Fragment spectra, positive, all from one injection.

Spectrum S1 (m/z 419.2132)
70.0655	88	C4H8N+
72.0811	62	C4H10N+
74.0604	75	C3H8NO+
84.0811	39	C5H10N+
86.0966	100	C5H12N+
102.0551	51	C4H8NO2+
132.1021	74	C6H14NO2+
203.1391	43	C9H19N2O3+
217.0821	57	C8H13N2O5+
288.1184	36	C11H18N3O6+
Annotation?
Ion C17H31N4O8+, likely [M+H]+ of C17H30N4O8; structure open. Confidence 0.96. Eluted at 1.3 min.

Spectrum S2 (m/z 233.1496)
56.0500	8	C3H6N+
58.0656	4
74.0603	100	C3H8NO+
75.0636	3
86.0965	24	C5H12N+
101.0710	6	C4H9N2O+
132.1019	35	C6H14NO2+
187.1441	29	C9H19N2O2+
215.1392	6	C10H19N2O3+
233.1496	16	C10H21N2O4+ precursor
Which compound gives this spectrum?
Ion formula C10H21N2O4+; adduct and structure open. Confidence 1.00. Eluted at 0.6 min.

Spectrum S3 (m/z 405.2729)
70.0655	6	C4H8N+
72.0811	13	C4H10N+
86.0965	56	C5H12N+
132.1019	82	C6H14NO2+
133.1053	5
143.1179	7	C7H15N2O+
157.1337	23	C8H17N2O+
159.1129	6	C7H15N2O2+
203.1391	100	C9H19N2O3+
204.1424	10
What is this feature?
Ion formula C18H37N4O6+; adduct and structure open. Confidence 0.93. Eluted at 0.7 min.

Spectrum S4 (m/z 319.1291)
70.0655	16	C4H8N+
72.0811	42	C4H10N+
84.0446	19	C4H6NO+
84.0810	19	C5H10N+
86.0966	100	C5H12N+
132.1021	58	C6H14NO2+
143.1181	28
150.0584	15
171.1129	16	C8H15N2O2+
189.1236	16
Best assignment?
Best ion formula, uncertain: C16H19N2O5+. Another ion of the same compound would help confirm this. Confidence 0.67. Eluted at 1.3 min.

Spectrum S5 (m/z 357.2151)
70.0655	100	C4H8N+
84.0809	28	C5H10N+
86.0966	86	C5H12N+
129.1023	35	C6H13N2O+
132.1019	29	C6H14NO2+
181.0972	25	C9H13N2O2+
208.1092	16
209.0924	20	C10H13N2O3+
245.1133	71	C10H17N2O5+
339.2030	23	C16H27N4O4+
Best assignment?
Ion C16H29N4O5+, likely [M+H]+ of C16H28N4O5; structure open. Confidence 1.00. Eluted at 1.0 min.

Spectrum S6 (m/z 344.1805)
70.0655	100	C4H8N+
72.0811	79	C4H10N+
84.0445	14	C4H6NO+
84.0809	13	C5H10N+
86.0966	21	C5H12N+
116.0707	20	C5H10NO2+
118.0863	69	C5H12NO2+
181.0973	60	C9H13N2O2+
209.0923	54	C10H13N2O3+
215.1393	13	C10H19N2O3+
Which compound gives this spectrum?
Ion C15H26N3O6+, likely [M+H]+ of C15H25N3O6; structure open. Confidence 0.95. Eluted at 0.6 min.
Ranked candidates for C15H25N3O6 [M+H]+: 25% Glu-Pro-Val, CC(C)C(NC(=O)C1CCCN1C(=O)C(N)CCC(=O)O)C(=O)O; 12% Glu-Val-Pro, CC(C)C(NC(=O)C(N)CCC(=O)O)C(=O)N1CCCC1C(=O)O; 63% other

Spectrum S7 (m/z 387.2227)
70.0655	100	C4H8N+
72.0811	18	C4H10N+
84.0809	11	C5H10N+
86.0965	13	C5H12N+
116.0706	11	C5H10NO2+
129.1022	10	C6H13N2O+
143.1179	15	C7H15N2O+
187.1079	12	C8H15N2O3+
215.1393	15	C10H19N2O3+
217.1185	93	C9H17N2O4+
Best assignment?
Ion C17H31N4O6+, likely [M+H]+ of C17H30N4O6; structure open. Confidence 0.98. Eluted at 0.6 min.
Ranked candidates for C17H30N4O6 [M+H]+: 7% CCC(C)C(NC(=O)CN)C(=O)N1CCCC1C(=O)NC(C(=O)O)C(C)O (in silico); 3% CC(C)CC(NC(=O)CN)C(=O)N1CCCC1C(=O)NC(C(=O)O)C(C)O (in silico); 90% other

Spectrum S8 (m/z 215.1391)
70.0655	27	C4H8N+
72.0811	30	C4H10N+
84.0809	16	C5H10N+
86.0966	19	C5H12N+
96.0445	27	C5H6NO+
116.0708	41	C5H10NO2+
121.0649	100	C8H9O+
152.0706	18	C8H10NO2+
170.0813	15	C8H12NO3+
215.1401	12	C10H19N2O3+ precursor
Identity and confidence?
Ion formula C10H19N2O3+; adduct and structure open. Confidence 0.99. Eluted at 0.7 min.

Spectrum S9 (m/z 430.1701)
70.0655	15	C4H8N+
73.0287	14	C3H5O2+
86.0966	14	C5H12N+
120.0808	19
132.0809	12	C9H10N+
178.0863	10	C10H12NO2+
234.1126	34	C13H16NO3+
262.1074	22	C14H16NO4+
280.1177	100	C14H18NO5+
281.1211	16
Which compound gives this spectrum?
Ion C19H28NO10+, likely [M+H]+ of C19H27NO10; structure open. Confidence 0.97. Eluted at 0.6 min.

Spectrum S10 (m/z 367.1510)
110.0714	53
120.0809	45
144.0809	37	C10H10N+
146.0602	42	C9H8NO+
188.0708	82	C11H10NO2+
223.1556	42
229.0974	100	C13H13N2O2+
251.1502	44
332.1117	35	C17H18NO6+
349.1400	42	C17H21N2O6+
Identity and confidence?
Ion C17H23N2O7+, likely [M+H]+ of C17H22N2O7; structure open. Confidence 0.98. Eluted at 1.1 min.
Ranked candidates for C17H22N2O7 [M+H]+: 9% 1-beta-D-Glucopyranosyl-L-tryptophan, NC(Cc1cn(C2OC(CO)C(O)C(O)C2O)c2ccccc12)C(=O)O; 6% Tryptophan 2-C-mannoside, NC(Cc1c(C2OC(CO)C(O)C(O)C2O)[nH]c2ccccc12)C(=O)O; 85% other

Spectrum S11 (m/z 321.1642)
86.0966	31	C5H12N+
108.0444	23	C6H6NO+
116.0707	38	C5H10NO2+
132.1020	19	C6H14NO2+
143.0816	25	C6H11N2O2+
161.0923	28	C6H13N2O3+
189.0871	27	C7H13N2O4+
221.1287	52	C12H17N2O2+
267.1338	100	C13H19N2O4+
268.1371	16
Best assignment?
Ion C13H25N2O7+, likely [M+H]+ of C13H24N2O7; structure open. Confidence 0.93. Eluted at 0.8 min.

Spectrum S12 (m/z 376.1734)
70.0655	20	C4H8N+
72.0811	100	C4H10N+
84.0446	20	C4H6NO+
86.0966	46	C5H12N+
102.0551	24	C4H8NO2+
132.1020	27	C6H14NO2+
181.0610	31	C8H9N2O3+
217.0822	55	C8H13N2O5+
240.1346	19	C11H18N3O3+
245.0764	33	C9H13N2O6+
What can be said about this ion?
Ion C15H26N3O8+, likely [M+H]+ of C15H25N3O8; structure open. Confidence 0.92. Eluted at 1.2 min.

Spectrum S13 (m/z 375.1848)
70.0655	20	C4H8N+
72.0811	100	C4H10N+
86.0966	39	C5H12N+
132.1021	19	C6H14NO2+
141.0659	19	C6H9N2O2+
143.1181	15	C7H15N2O+
159.0767	24	C6H11N2O3+
189.1236	21	C8H17N2O3+
217.1547	15	C10H21N2O3+
240.1346	18	C11H18N3O3+
What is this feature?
Ion C15H27N4O7+, likely [M+H]+ of C15H26N4O7; structure open. Confidence 0.92. Eluted at 1.3 min.

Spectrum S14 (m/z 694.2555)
73.0288	24	C3H5O2+
85.0286	9	C4H5O2+
97.0285	39	C5H5O2+
115.0390	20	C5H7O3+
120.0811	11
234.1125	26	C13H16NO3+
252.1231	10	C13H18NO4+
262.1073	18	C14H16NO4+
280.1176	100	C14H18NO5+
281.1212	13
Best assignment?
Formula only (level 4): ion C29H44NO18+; adduct uncertain. Eluted at 0.6 min.

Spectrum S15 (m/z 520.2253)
70.0655	66	C4H8N+
72.0812	63	C4H10N+
84.0446	39	C4H6NO+
86.0967	100	C5H12N+
102.0550	51	C4H8NO2+
132.1021	62	C6H14NO2+
141.0659	42	C6H9N2O2+
159.0767	56	C6H11N2O3+
187.0719	55	C7H11N2O4+
389.1301	31	C14H21N4O9+
Best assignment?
Ion C20H34N5O11+, likely [M+H]+ of C20H33N5O11; structure open. Confidence 0.99. Eluted at 1.4 min.

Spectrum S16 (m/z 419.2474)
70.0655	29	C4H8N+
72.0811	93	C4H10N+
74.0604	15	C3H8NO+
84.0810	11	C5H10N+
86.0966	100	C5H12N+
101.0711	12	C4H9N2O+
173.1286	92	C8H17N2O2+
201.1234	73	C9H17N2O3+
219.1342	44	C9H19N2O4+
231.1709	11	C11H23N2O3+
Best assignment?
Ion C18H35N4O7+, likely [M+H]+ of C18H34N4O7; structure open. Confidence 0.94. Eluted at 0.8 min.

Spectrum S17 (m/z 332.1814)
72.0811	45	C4H10N+
86.0965	55	C5H12N+
127.0866	11	C6H11N2O+
132.1019	19	C6H14NO2+
142.0863	10	C7H12NO2+
149.0598	21	C9H9O2+
173.0922	14	C7H13N2O3+
185.1648	11	C10H21N2O+
187.1078	100	C8H15N2O3+
215.1029	20	C9H15N2O4+
Annotation?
Ion C14H26N3O6+, likely [M+H]+ of C14H25N3O6; structure open. Confidence 0.98. Eluted at 1.1 min.

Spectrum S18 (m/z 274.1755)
72.0811	10
84.0809	6
86.0966	53
115.0867	100	C5H11N2O+
116.0708	6
129.1023	6
132.1020	49	C6H14NO2+
143.0816	66	C6H11N2O2+
157.1337	5	C8H17N2O+
203.1392	22	C9H19N2O3+
Best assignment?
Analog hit: Ala-Ala-Ala | CC(N)C(=O)NC(C)C(=O)NC(C)C(=O)O | [M+H]+ | delta +42.0470 | +C3H6. Likely C12H23N3O4, observed as [M+H]+. The formula is firmer than the structure. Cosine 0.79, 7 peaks. Eluted at 1.1 min.

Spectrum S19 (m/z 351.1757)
86.0966	26	C5H12N+
108.0444	12	C6H6NO+
132.1019	12	C6H14NO2+
136.0758	11	C8H10NO+
189.1236	12	C8H17N2O3+
221.1287	29	C12H17N2O2+
267.1338	100	C13H19N2O4+
268.1372	17
297.1440	44	C14H21N2O5+
315.1545	22	C14H23N2O6+
Which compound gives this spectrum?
Ion C14H27N2O8+, likely [M+H]+ of C14H26N2O8; structure open. Confidence 0.87. Eluted at 0.7 min.
Ranked candidates for C14H26N2O8 [M+H]+: 10% CC(C)CC(NC(=O)CNCC(=O)C(O)C(O)C(O)CO)C(=O)O (in silico); 3% CCC(C)C(NC(=O)CNCC(=O)C(O)C(O)C(O)CO)C(=O)O (in silico); 87% other

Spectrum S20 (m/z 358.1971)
70.0655	100	C4H8N+
72.0812	21	C4H10N+
84.0810	20	C5H10N+
86.0966	99	C5H12N+
116.0707	25	C5H10NO2+
129.1022	16	C6H13N2O+
132.1021	36	C6H14NO2+
181.0973	31	C9H13N2O2+
209.0923	22	C10H13N2O3+
245.1134	43	C10H17N2O5+
Identity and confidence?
Ion C16H28N3O6+, likely [M+H]+ of C16H27N3O6; structure open. Confidence 0.96. Eluted at 1.2 min.
Ranked candidates for C16H27N3O6 [M+H]+: 12% Pro-Glu-Ile, CCC(C)C(NC(=O)C(CCC(=O)O)NC(=O)C1CCCN1)C(=O)O; 3% Glu-Ile-Pro, CCC(C)C(NC(=O)C(N)CCC(=O)O)C(=O)N1CCCC1C(=O)O; 85% other

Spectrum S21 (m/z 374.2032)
70.0655	44	C4H8N+
72.0811	29	C4H10N+
84.0445	29	C4H6NO+
86.0966	100	C5H12N+
87.0554	71	C3H7N2O+
115.0503	30	C4H7N2O2+
132.0768	95	C4H10N3O2+
209.0559	29
226.0826	53	C9H12N3O4+
243.1096	57	C9H15N4O4+
What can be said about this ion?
Ion C15H28N5O6+, likely [M+H]+ of C15H27N5O6; structure open. Confidence 0.99. Eluted at 0.7 min.
Ranked candidates for C15H27N5O6 [M+H]+: 9% Asn-Gln-Ile, CCC(C)C(NC(=O)C(CCC(N)=O)NC(=O)C(N)CC(N)=O)C(=O)O; 7% Asn-Gln-Leu, CC(C)CC(NC(=O)C(CCC(N)=O)NC(=O)C(N)CC(N)=O)C(=O)O; 84% other

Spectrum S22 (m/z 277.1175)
60.0449	16	C2H6NO+
86.0966	43	C5H12N+
117.0659	13	C4H9N2O2+
132.1020	29
145.0609	17	C5H9N2O3+
185.1074	27	C12H13N2+
189.1236	14
231.1130	67	C13H15N2O2+
232.1162	11
277.1179	100	C14H17N2O4+ precursor
What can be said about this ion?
Best ion formula, uncertain: C14H17N2O4+. Confidence 0.65. Eluted at 0.9 min.

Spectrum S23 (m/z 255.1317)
70.0655	28	C4H8N+
72.0811	19	C4H10N+
84.0809	45	C5H10N+
86.0966	17	C5H12N+
142.0476	43	C4H9NNaO3+
195.1128	30	C10H15N2O2+
210.1123	19
211.1054	22	C8H16N2NaO3+
238.1191	22
255.1323	100	C10H20N2NaO4+ precursor
Which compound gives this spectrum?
Ion C10H20N2NaO4+, likely [M+Na]+ of C10H20N2O4; structure open. Class: Carboxylic acids and derivatives. Confidence 0.91. Eluted at 0.6 min.

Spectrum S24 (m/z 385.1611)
70.0655	22	C4H8N+
84.0810	19	C5H10N+
86.0966	21	C5H12N+
108.0444	18	C6H6NO+
120.0808	28
166.0866	20	C9H12NO2+
236.1283	17	C13H18NO3+
301.1177	100	C16H17N2O4+
331.1289	18	C17H19N2O5+
349.1392	21	C17H21N2O6+
Annotation?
Ion C17H25N2O8+, likely [M+H]+ of C17H24N2O8; structure open. Confidence 0.94. Eluted at 1.0 min.
Ranked candidates for C17H24N2O8 [M+H]+: 9% O=C(CNCC(=O)C(O)C(O)C(O)CO)NC(Cc1ccccc1)C(=O)O (in silico); 6% O=C(CNCC1(O)OC(CO)C(O)C1O)NC(Cc1ccccc1)C(=O)O (in silico); 85% other

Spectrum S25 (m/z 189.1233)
86.0965	100	C5H12N+
87.0998	6
132.1019	72	C6H14NO2+
133.1054	5
143.1179	48	C7H15N2O+
144.1217	4
171.1128	1
189.1234	4	C8H17N2O3+ precursor
Annotation?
Ion C8H17N2O3+, likely [M+H]+ of C8H16N2O3; structure open. Confidence 0.97. Eluted at 0.7 min.
Ranked candidates for C8H16N2O3 [M+H]+: 15% Gly-Ile, CCC(C)C(NC(=O)CN)C(=O)O; 12% Gly-Leu, CC(C)CC(NC(=O)CN)C(=O)O; 73% other

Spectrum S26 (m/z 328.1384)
70.0655	63	C4H8N+
72.0811	38	C4H10N+
84.0809	75	C5H10N+
86.0966	47	C5H12N+
89.0598	48	C4H9O2+
116.0707	37	C5H10NO2+
120.0809	36
264.1231	44	C14H18NO4+
292.1172	46	C15H18NO5+
310.1281	100	C15H20NO6+
Which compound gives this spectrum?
Ion formula C15H22NO7+; adduct and structure open. Confidence 0.97. Eluted at 0.8 min.

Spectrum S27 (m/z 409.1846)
70.0655	12	C4H8N+
86.0967	7	C5H12N+
120.0809	8
136.0759	10	C8H10NO+
146.0601	16	C9H8NO+
182.0813	5	C9H12NO3+
188.0708	100	C11H10NO2+
189.0742	12
205.0974	30	C11H13N2O2+
234.1239	5	C12H16N3O2+
Which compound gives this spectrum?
Ion formula C22H25N4O4+; adduct and structure open. Confidence 0.99. Eluted at 1.0 min.
Ranked candidates for C11H12N2O2 [2M+H]+: 30% Tryptophan, NC(Cc1c[nH]c2ccccc12)C(=O)O; 70% other

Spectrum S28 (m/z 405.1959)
60.0449	24	C2H6NO+
70.0656	26	C4H8N+
72.0812	54	C4H10N+
74.0604	60	C3H8NO+
84.0811	30	C5H10N+
86.0966	100	C5H12N+
132.1020	57	C6H14NO2+
141.0659	27	C6H9N2O2+
207.1129	29	C11H15N2O2+
217.0822	27	C8H13N2O5+
Annotation?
Ion C16H29N4O8+, likely [M+H]+ of C16H28N4O8; structure open. Confidence 0.99. Eluted at 1.2 min.

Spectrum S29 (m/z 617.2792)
70.0655	98	C4H8N+
72.0810	26	C4H10N+
74.0604	23	C3H8NO+
84.0446	22	C4H6NO+
84.0809	20	C5H10N+
86.0967	51	C5H12N+
101.0711	28	C4H9N2O+
116.0707	24	C5H10NO2+
215.1393	100	C10H19N2O3+
274.1028	19	C10H16N3O6+
Identity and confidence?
Ion C25H41N6O12+, likely [M+H]+ of C25H40N6O12; structure open. Confidence 0.96. Eluted at 1.4 min.

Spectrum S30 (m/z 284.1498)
84.0810	10	C5H10N+
86.0966	14	C5H12N+
89.0599	11	C4H9O2+
105.0700	31	C8H9+
134.0965	26	C9H12N+
221.1286	8
248.1280	10	C14H18NO3+
249.0870	15
266.1386	100	C14H20NO4+
267.1406	19
Best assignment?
Ion C14H22NO5+, likely [M+H]+ of C14H21NO5; structure open. Confidence 0.98. Eluted at 0.8 min.

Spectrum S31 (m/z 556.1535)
70.0655	7	C4H8N+
72.0812	4	C4H10N+
81.0337	20	C5H5O+
86.0967	5	C5H12N+
136.0619	100	C5H6N5+
137.0665	4
164.1074	6	C10H14NO+
309.1802	15	C16H25N2O4+
325.1911	5
326.1684	19
What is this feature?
Ion C20H27N7O10P+, likely [M+H]+ of C20H26N7O10P; structure open. Confidence 0.92. Eluted at 1.0 min.
Ranked candidates for C20H26N7O10P [M+H]+: 47% Cc1cn(C2CC(OP(=O)(O)OCC3OC(n4cnc5c(N)ncnc54)CC3O)C(CO)O2)c(=O)[nH]c1=O; 10% Cc1cn(C2CC(O)C(COP(=O)(O)OC3CC(n4cnc5c(N)ncnc54)OC3CO)O2)c(=O)[nH]c1=O; 3% Cc1cn(C2CC(OP(=O)(O)OC3CC(n4cnc5c(N)ncnc54)OC3CO)C(CO)O2)c(=O)[nH]c1=O (in silico); 40% other

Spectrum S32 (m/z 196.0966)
86.0965	10
89.0598	46	C4H9O2+
96.0444	61	C5H6NO+
120.0808	16
133.0285	11	C8H5O2+
133.0859	11
136.0757	50	C8H10NO+
137.0598	22	C8H9O2+
179.0703	14	C10H11O3+
196.0968	100	C10H14NO3+ precursor
Annotation?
Ion formula C10H14NO3+; adduct and structure open. Confidence 0.92. Eluted at 0.7 min.

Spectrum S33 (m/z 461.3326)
55.0548	3
72.0811	100	C4H10N+
73.0844	4
86.0966	13	C5H12N+
116.0707	4	C5H10NO2+
132.1020	12	C6H14NO2+
185.1649	4
229.1550	3
231.1707	49	C11H23N2O3+
232.1740	6
Annotation?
Ion formula C22H45N4O6+; adduct and structure open. Confidence 0.98. Eluted at 1.3 min.
Ranked candidates for C11H22N2O3 [2M+H]+: 19% ValylIsoleucine, CCC(C)C(NC(=O)C(N)C(C)C)C(=O)O; 12% Valylleucine, CC(C)CC(NC(=O)C(N)C(C)C)C(=O)O; 69% other

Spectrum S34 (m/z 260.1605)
72.0811	6	C4H10N+
84.0446	7	C4H6NO+
86.0966	90	C5H12N+
101.0711	100	C4H9N2O+
129.0659	50	C5H9N2O2+
129.1023	6	C6H13N2O+
132.1020	83	C6H14NO2+
197.1285	9	C10H17N2O2+
203.1393	6	C9H19N2O3+
243.1338	7	C11H19N2O4+
Best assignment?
Ion C11H22N3O4+, likely [M+H]+ of C11H21N3O4; structure open. Confidence 1.00. Eluted at 0.9 min.

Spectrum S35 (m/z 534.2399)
72.0812	21	C4H10N+
86.0966	79	C5H12N+
102.0550	21	C4H8NO2+
143.1180	100	C7H15N2O+
171.1128	34	C8H15N2O2+
217.0821	43	C8H13N2O5+
231.0977	23	C9H15N2O5+
245.0768	49	C9H13N2O6+
255.1315	33
301.1158	20
Identity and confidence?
Ion C21H36N5O11+, likely [M+H]+ of C21H35N5O11; structure open. Confidence 0.99. Eluted at 0.7 min.

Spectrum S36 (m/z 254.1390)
70.0655	39	C4H8N+
72.0811	13	C4H10N+
84.0810	39	C5H10N+
86.0966	17	C5H12N+
105.0700	51	C8H9+
120.0809	62
134.0966	22	C9H12N+
166.0863	23	C9H12NO2+
236.1285	100	C13H18NO3+
237.1322	17
What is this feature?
Ion C13H20NO4+, likely [M+H]+ of C13H19NO4; structure open. Confidence 0.91. Eluted at 1.2 min.

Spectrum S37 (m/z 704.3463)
70.0655	39	C4H8N+
74.0604	28	C3H8NO+
84.0447	26	C4H6NO+
126.0551	84	C6H8NO2+
173.0924	100	C7H13N2O3+
200.1399	35	C9H18N3O2+
204.0872	37
228.1343	60	C10H18N3O3+
274.1401	40
329.1811	26
What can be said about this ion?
Ion C29H50N7O13+, likely [M+H]+ of C29H49N7O13; structure open. Class: Carboxylic acids and derivatives. Confidence 0.93. Eluted at 1.4 min.

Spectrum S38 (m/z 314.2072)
70.0655	76	C4H8N+
72.0812	24	C4H10N+
84.0810	4	C5H10N+
105.0337	5	C7H5O+
149.0600	33	C9H9O2+
169.1338	18	C9H17N2O+
197.1287	15	C10H17N2O2+
215.1395	100	C10H19N2O3+
216.1429	12
314.2071	16	C15H28N3O4+ precursor
Which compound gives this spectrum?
Ion C15H28N3O4+, likely [M+H]+ of C15H27N3O4; structure open. Confidence 1.00. Eluted at 1.4 min.
Ranked candidates for C15H27N3O4 [M+H]+: 19% Val-Val-Pro, CC(C)C(N)C(=O)NC(C(=O)N1CCCC1C(=O)O)C(C)C; 14% Val-Pro-Val, CC(C)C(N)C(=O)N1CCCC1C(=O)NC(C(=O)O)C(C)C; 5% Pro-Val-Val, CC(C)C(NC(=O)C(NC(=O)C1CCCN1)C(C)C)C(=O)O; 62% other

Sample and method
Organism or sample type: Mus musculus
Mass spectrometer: QExactive
Study design: Male DBA/2J mice were treated chronically with paroxetine, an SSRI antidepressant, or vehicle for two weeks. Fecal pellets were collected after 1 and 2 weeks to test how the drug changes the fecal metabolome, especially bile acids.
Time: 1 week
Strain: DBA/2J
Material: feces
Title: Mouse Paroxetine administration
